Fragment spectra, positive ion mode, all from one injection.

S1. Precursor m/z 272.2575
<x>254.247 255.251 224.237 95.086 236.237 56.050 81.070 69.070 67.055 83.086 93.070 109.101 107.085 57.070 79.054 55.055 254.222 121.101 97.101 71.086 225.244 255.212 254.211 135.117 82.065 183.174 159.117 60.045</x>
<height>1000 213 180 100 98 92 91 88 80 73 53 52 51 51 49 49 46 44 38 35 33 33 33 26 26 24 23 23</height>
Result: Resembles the [M+H]+ spectrum of SPB 17:1;O2 (m/z 286.2741); the precursor differs by -CH2. Likely C16H33NO2, observed as [M+H]+. Probably one CH2 fewer (demethylated form or lower homolog); the site is not known. The formula is firmer than the structure. Retention 4.6 min.
Fragment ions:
55.055: C4H7+
56.050: C3H6N+
57.070: C4H9+
60.045: C2H6NO+
67.055: C5H7+
69.070: C5H9+
71.086: C5H11+
79.054: C6H7+
81.070: C6H9+
82.065: C5H8N+
83.086: C6H11+
93.070: C7H9+
95.086: C7H11+
97.101: C7H13+
107.085: C8H11+
109.101: C8H13+
121.101: C9H13+
135.117: C10H15+
224.237: C15H30N+ (CH4O2 lost)
236.237: C16H30N+ (2 H2O lost)
254.247: C16H32NO+ (H2O lost)

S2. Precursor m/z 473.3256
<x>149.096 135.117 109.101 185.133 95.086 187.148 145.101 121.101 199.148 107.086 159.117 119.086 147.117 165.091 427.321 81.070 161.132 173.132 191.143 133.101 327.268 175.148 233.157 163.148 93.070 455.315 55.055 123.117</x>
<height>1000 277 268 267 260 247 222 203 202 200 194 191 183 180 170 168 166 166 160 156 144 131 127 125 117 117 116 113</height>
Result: Level 3: related to the [M+H-H2O]+ ion of Asiatic Acid, CC1CCC2(C(=O)O)CCC3(C)C(=CCC4C5(C)CC(O)C(O)C(C)(CO)C5CCC43C)C2C1C, with +O -CH2 (+1.9793 Da). That gives C29H45O5+. The formula is firmer than the structure. Retention 4.6 min.
Fragment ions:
55.055: C4H7+
81.070: C6H9+
93.070: C7H9+
95.086: C7H11+
107.086: C8H11+
109.101: C8H13+
119.086: C9H11+
121.101: C9H13+
133.101: C10H13+
135.117: C10H15+
145.101: C11H13+
147.117: C11H15+
149.096: C10H13O+
159.117: C12H15+
161.132: C12H17+
163.148: C12H19+
173.132: C13H17+
175.148: C13H19+
187.148: C14H19+
191.143: C13H19O+
199.148: C15H19+
427.321: C28H43O3+ (CH2O2 lost)
455.315: C29H43O4+ (H2O lost)

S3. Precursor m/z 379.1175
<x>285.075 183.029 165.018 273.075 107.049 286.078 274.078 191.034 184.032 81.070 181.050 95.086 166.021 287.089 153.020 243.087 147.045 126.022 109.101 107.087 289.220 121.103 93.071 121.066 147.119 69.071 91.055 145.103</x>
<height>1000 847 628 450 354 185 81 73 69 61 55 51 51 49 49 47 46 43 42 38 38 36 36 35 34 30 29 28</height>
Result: C22H19O6+; most likely C22H18O6 as [M+H]+. No structure assigned. Class: Diarylheptanoids. Retention 4.6 min.
Ranked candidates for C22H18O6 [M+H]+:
Phelligrin A, O=C1CC(c2ccc(O)cc2)Oc2cc(O)c(Cc3ccccc3O)c(O)c21 (0.13)
O=C1CC(c2ccc(O)cc2)Oc2c(Cc3ccccc3O)c(O)cc(O)c21 (in silico) (0.04)
none of these (0.83)
Fragment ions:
81.070: C6H9+
95.086: C7H11+
107.049: C7H7O+
147.045: C9H7O2+
165.018: C8H5O4+
181.050: C9H9O4+
183.029: C8H7O5+
191.034: C10H7O4+
273.075: C15H13O5+
285.075: C16H13O5+ (C6H6O lost)
287.089: C16H15O5+ (C6H4O lost)

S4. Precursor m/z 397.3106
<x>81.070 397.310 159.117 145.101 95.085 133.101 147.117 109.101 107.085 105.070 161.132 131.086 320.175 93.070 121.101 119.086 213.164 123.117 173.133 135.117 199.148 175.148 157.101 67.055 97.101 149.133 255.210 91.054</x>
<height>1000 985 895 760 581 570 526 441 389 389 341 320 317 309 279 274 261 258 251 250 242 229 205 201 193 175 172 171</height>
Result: Ion formula C27H41O2+; adduct and structure open. Class: Steroids and steroid derivatives. Retention 4.7 min.
Ranked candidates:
3beta,7alpha-Dihydroxy-5-cholestenoate, CC(CCCC(C)C1CCC2C3C(O)C=C4CC(O)CCC4(C)C3CCC12C)C(=O)O as [M+H-2H2O]+ (0.22)
CC(CCCC(C)C1CCC2C3C=CC4=CC(O)CCC4(C)C3CCC12C)C(=O)O as [M+H-H2O]+ (0.04)
3beta,4beta-dihydroxycholest-5-en-26-oate, CC(CCCC(C)C1CCC2C3CC=C4C(O)C(O)CCC4(C)C3CCC12C)C(=O)O as [M+H-2H2O]+ (0.04)
none of these (0.70)
Fragment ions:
67.055: C5H7+
81.070: C6H9+
91.054: C7H7+
93.070: C7H9+
95.085: C7H11+
97.101: C7H13+
105.070: C8H9+
107.085: C8H11+
109.101: C8H13+
119.086: C9H11+
121.101: C9H13+
123.117: C9H15+
131.086: C10H11+
133.101: C10H13+
135.117: C10H15+
145.101: C11H13+
147.117: C11H15+
149.133: C11H17+
157.101: C12H13+
159.117: C12H15+
161.132: C12H17+
173.133: C13H17+
175.148: C13H19+
199.148: C15H19+
213.164: C16H21+
255.210: C19H27+
397.310: precursor

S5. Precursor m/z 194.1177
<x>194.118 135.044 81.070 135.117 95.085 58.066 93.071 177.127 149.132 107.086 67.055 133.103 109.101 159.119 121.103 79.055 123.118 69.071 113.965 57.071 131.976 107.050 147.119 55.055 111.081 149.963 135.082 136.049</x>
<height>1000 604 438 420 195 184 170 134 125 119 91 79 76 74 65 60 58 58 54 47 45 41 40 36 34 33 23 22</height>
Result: Ion formula C11H16NO2+; adduct and structure open. Retention 4.7 min.
Fragment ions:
55.055: C4H7+
57.071: C4H9+
58.066: C3H8N+
67.055: C5H7+
69.071: C5H9+
79.055: C6H7+
81.070: C6H9+
93.071: C7H9+
95.085: C7H11+ (C4H5NO2 lost)
107.050: C7H7O+ (C4H9NO lost)
107.086: C8H11+ (C3H5NO2 lost)
109.101: C8H13+ (C3H3NO2 lost)
111.081: C7H11O+ (C4H5NO lost)
135.044: C8H7O2+ (C3H9N lost)
135.117: C10H15+ (CHNO2 lost)
194.118: precursor

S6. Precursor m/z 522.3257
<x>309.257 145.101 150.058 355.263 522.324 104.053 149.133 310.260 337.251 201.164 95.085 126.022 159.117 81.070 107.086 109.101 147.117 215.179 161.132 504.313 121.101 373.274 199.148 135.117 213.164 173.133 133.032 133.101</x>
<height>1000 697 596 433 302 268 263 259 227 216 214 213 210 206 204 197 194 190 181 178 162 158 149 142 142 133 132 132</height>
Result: C29H48NO5S+; most likely C29H47NO5S as [M+H]+. No structure assigned. Class: Steroids and steroid derivatives. Retention 4.7 min.
Ranked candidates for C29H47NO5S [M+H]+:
CSCCC(NC(=O)CCC(C)C1CCC2C3CCC4CC(O)CCC4(C)C3CC(=O)C12C)C(=O)O (in silico) (0.17)
none of these (0.83)
Fragment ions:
81.070: C6H9+
95.085: C7H11+
104.053: C4H10NS+
107.086: C8H11+
109.101: C8H13+
121.101: C9H13+
126.022: C2H8NO3S+
133.032: C5H9O2S+
133.101: C10H13+
135.117: C10H15+
145.101: C11H13+
147.117: C11H15+
149.133: C11H17+
150.058: C5H12NO2S+
159.117: C12H15+
161.132: C12H17+
173.133: C13H17+
199.148: C15H19+
201.164: C15H21+
213.164: C16H21+
215.179: C16H23+
309.257: C23H33+
337.251: C24H33O+
355.263: C24H35O2+
373.274: C24H37O3+
504.313: C29H46NO4S+ (H2O lost)
522.324: precursor

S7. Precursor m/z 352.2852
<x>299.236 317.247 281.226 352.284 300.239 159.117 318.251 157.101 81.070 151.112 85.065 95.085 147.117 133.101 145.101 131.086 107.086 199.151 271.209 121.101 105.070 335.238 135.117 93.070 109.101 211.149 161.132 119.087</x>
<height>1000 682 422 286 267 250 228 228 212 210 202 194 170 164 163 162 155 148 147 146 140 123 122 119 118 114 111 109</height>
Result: C21H38NO3+; most likely C21H34O3 as [M+NH4]+. No structure assigned. Retention 4.7 min.
Ranked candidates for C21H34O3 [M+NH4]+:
5alpha-pregnan-3alpha,11beta-diol-20-one, CC(=O)C1CCC2C3CCC4CC(O)CCC4(C)C3C(O)CC12C (0.14)
CC(=O)C1CCC2C3CC(O)C4CC(O)CCC4(C)C3CCC12C (0.10)
3alpha,12alpha-Dihydroxy-5beta-pregnan-20-one, CC(=O)C1CCC2C3CCC4CC(O)CCC4(C)C3CC(O)C12C (0.04)
CC(=O)C1(O)CCC2C3CCC4CC(O)CCC4(C)C3CCC21C (0.04)
none of these (0.68)
Fragment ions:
81.070: C6H9+
85.065: C5H9O+
93.070: C7H9+
95.085: C7H11+
105.070: C8H9+
107.086: C8H11+
109.101: C8H13+
119.087: C9H11+
121.101: C9H13+
131.086: C10H11+
133.101: C10H13+
135.117: C10H15+
145.101: C11H13+
147.117: C11H15+
151.112: C10H15O+
157.101: C12H13+
159.117: C12H15+
161.132: C12H17+
281.226: C21H29+ (H9NO3 lost)
299.236: C21H31O+ (2 H2O + NH3 lost)
317.247: C21H33O2+ (H2O + NH3 lost)
352.284: precursor

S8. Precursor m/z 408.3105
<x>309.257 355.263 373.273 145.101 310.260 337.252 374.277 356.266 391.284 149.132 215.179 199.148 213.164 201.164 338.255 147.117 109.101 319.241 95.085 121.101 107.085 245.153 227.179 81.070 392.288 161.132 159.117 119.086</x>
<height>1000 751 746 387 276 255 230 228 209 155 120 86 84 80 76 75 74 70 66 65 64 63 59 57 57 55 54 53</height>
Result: Level 3: C24H38O4 | [M+NH4]+ | 12-Ketolithocholic acid or isomer | CC(CCC(=O)O)C1CCC2C3CCC4CC(O)CCC4(C)C3CC(=O)C12C. Class: Lipids and lipid-like molecules / Steroids and steroid derivatives. Retention 4.8 min.
Fragment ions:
81.070: C6H9+
95.085: C7H11+
107.085: C8H11+
109.101: C8H13+
119.086: C9H11+
121.101: C9H13+
145.101: C11H13+
147.117: C11H15+
149.132: C11H17+
159.117: C12H15+
161.132: C12H17+
199.148: C15H19+
201.164: C15H21+
213.164: C16H21+
215.179: C16H23+
309.257: C23H33+ (CH9NO4 lost)
337.252: C24H33O+ (H9NO3 lost)
355.263: C24H35O2+ (2 H2O + NH3 lost)
373.273: C24H37O3+ (H2O + NH3 lost)
391.284: C24H39O4+ (NH3 lost)

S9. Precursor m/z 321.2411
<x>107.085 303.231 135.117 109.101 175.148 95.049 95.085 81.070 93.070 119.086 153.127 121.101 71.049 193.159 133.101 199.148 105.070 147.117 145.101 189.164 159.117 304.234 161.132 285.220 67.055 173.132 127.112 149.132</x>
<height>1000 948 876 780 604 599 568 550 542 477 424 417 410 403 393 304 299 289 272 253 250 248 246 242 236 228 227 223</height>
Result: C20H33O3+; most likely C20H32O3 as [M+H]+. No structure assigned. Retention 4.8 min.
Fragment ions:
67.055: C5H7+
71.049: C4H7O+
81.070: C6H9+
93.070: C7H9+
95.049: C6H7O+
95.085: C7H11+
105.070: C8H9+
107.085: C8H11+
109.101: C8H13+
119.086: C9H11+
121.101: C9H13+
127.112: C8H15O+
133.101: C10H13+
135.117: C10H15+
145.101: C11H13+
147.117: C11H15+
149.132: C11H17+
153.127: C10H17O+
159.117: C12H15+
161.132: C12H17+
173.132: C13H17+
175.148: C13H19+
189.164: C14H21+
193.159: C13H21O+
285.220: C20H29O+ (2 H2O lost)
303.231: C20H31O2+ (H2O lost)

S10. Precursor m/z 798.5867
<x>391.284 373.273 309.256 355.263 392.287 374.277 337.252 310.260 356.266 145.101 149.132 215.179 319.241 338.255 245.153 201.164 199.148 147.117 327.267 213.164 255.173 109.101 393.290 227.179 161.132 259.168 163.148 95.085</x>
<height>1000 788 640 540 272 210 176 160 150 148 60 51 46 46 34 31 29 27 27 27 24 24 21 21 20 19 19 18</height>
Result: Ion formula C48H80NO8+; adduct and structure open. Another ion of the same compound would help confirm this. Retention 4.8 min.
Fragment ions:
145.101: C11H13+
149.132: C11H17+
215.179: C16H23+
309.256: C23H33+
319.241: C24H31+
337.252: C24H33O+
355.263: C24H35O2+
373.273: C24H37O3+
391.284: C24H39O4+

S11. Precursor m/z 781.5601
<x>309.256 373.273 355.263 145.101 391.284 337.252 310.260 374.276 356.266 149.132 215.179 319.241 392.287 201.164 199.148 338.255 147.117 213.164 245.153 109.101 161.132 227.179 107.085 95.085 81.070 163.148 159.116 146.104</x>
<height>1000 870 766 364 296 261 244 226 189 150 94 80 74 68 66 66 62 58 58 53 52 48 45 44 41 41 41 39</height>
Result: Ion formula C48H77O8+; adduct and structure open. Class: Steroids and steroid derivatives. Retention 4.8 min.
Fragment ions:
81.070: C6H9+
95.085: C7H11+
107.085: C8H11+
109.101: C8H13+
145.101: C11H13+
147.117: C11H15+
149.132: C11H17+
159.116: C12H15+
161.132: C12H17+
163.148: C12H19+
199.148: C15H19+
201.164: C15H21+
213.164: C16H21+
215.179: C16H23+
227.179: C17H23+
245.153: C16H21O2+
309.256: C23H33+
319.241: C24H31+
337.252: C24H33O+
355.263: C24H35O2+
373.273: C24H37O3+
391.284: C24H39O4+

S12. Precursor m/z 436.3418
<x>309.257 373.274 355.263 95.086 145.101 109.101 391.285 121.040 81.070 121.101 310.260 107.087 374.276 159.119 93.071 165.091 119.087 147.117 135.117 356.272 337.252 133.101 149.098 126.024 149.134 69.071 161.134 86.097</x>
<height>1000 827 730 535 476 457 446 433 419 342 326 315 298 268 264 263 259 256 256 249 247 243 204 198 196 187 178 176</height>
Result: C26H46NO4+; most likely C26H42O4 as [M+NH4]+. No structure assigned. Class: Steroids and steroid derivatives. Retention 4.8 min.
Ranked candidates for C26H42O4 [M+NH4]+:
CCOC(=O)CCC(C)C1CCC2C3CCC4CC(O)CCC4(C)C3CC(=O)C12C (in silico) (0.12)
COC(=O)CCC(C)C1CCC2C3CCC4CC(OC)CCC4(C)C3CC(=O)C12C (0.06)
CCC1C(=O)C2C3CCC(C(C)CCC(=O)O)C3(C)CCC2C2(C)CCC(O)CC12 (0.03)
none of these (0.79)
Fragment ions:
69.071: C5H9+
81.070: C6H9+
93.071: C7H9+
95.086: C7H11+
107.087: C8H11+
109.101: C8H13+
121.101: C9H13+
133.101: C10H13+
135.117: C10H15+
145.101: C11H13+
147.117: C11H15+
165.091: C10H13O2+
309.257: C23H33+
337.252: C24H33O+ (C2H13NO3 lost)
355.263: C24H35O2+ (C2H11NO2 lost)
356.272: C24H36O2+•
373.274: C24H37O3+ (C2H9NO lost)
391.285: C24H39O4+ (C2H7N lost)

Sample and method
Organism: Mus musculus
Acquired on: Q-Exactive
Preparation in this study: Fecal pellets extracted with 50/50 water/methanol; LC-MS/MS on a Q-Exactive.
Latitude and longitude as deposited: 32.84 N, 117.26 W
Genotype: LDLR knockout
Setting: On counter
Medium: high-fat diet
Material: feces
Dose: 6 weeks
Treatment: room air control
Time: collection 5
Cage: 7
Extract: 50/50 water/methanol
Data set: Mouse Fecal Metabolites
Accession: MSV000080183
